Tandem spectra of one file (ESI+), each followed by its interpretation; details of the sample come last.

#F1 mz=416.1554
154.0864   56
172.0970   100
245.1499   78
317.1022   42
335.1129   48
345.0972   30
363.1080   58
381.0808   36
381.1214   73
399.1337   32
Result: The ion is C18H26NO10+. (p = 0.98). tR 2.4 min.
Peak formulas, by exact mass: 154.0864 C8H12NO2+; 172.0970 C8H14NO3+; 317.1022 C17H17O6+ loss of CH9NO4; 335.1129 C17H19O7+ loss of CH7NO3; 345.0972 C18H17O7+ loss of H9NO3; 363.1080 C18H19O8+ loss of 2 H2O + NH3

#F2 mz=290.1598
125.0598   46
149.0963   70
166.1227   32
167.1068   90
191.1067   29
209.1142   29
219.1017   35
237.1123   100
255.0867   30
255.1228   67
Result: The ion is C13H24NO6+. (p = 1.00). tR 2.4 min.
Peak formulas, by exact mass: 125.0598 C7H9O2+; 149.0963 C10H13O+; 166.1227 C10H16NO+; 167.1068 C10H15O2+; 191.1067 C12H15O2+ loss of CH9NO4; 219.1017 C13H15O3+ loss of H9NO3; 237.1123 C13H17O4+ loss of 2 H2O + NH3; 255.1228 C13H19O5+ loss of H2O + NH3

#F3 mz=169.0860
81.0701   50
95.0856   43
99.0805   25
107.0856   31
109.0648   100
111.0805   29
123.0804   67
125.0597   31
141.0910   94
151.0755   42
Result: The ion is C9H13O3+. (p = 1.00). tR 2.4 min.
Peak formulas, by exact mass: 81.0701 C6H9+ loss of C3H4O3; 95.0856 C7H11+ loss of C2H2O3; 99.0805 C6H11O+ loss of C3H2O2; 107.0856 C8H11+ loss of CH2O3; 109.0648 C7H9O+ loss of C2H4O2; 111.0805 C7H11O+ loss of C2H2O2; 125.0597 C7H9O2+ loss of C2H4O; 141.0910 C8H13O2+ loss of CO; 151.0755 C9H11O2+ loss of H2O

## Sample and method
Source given for the study: environmental samples
MS platform: Q Exactive
Study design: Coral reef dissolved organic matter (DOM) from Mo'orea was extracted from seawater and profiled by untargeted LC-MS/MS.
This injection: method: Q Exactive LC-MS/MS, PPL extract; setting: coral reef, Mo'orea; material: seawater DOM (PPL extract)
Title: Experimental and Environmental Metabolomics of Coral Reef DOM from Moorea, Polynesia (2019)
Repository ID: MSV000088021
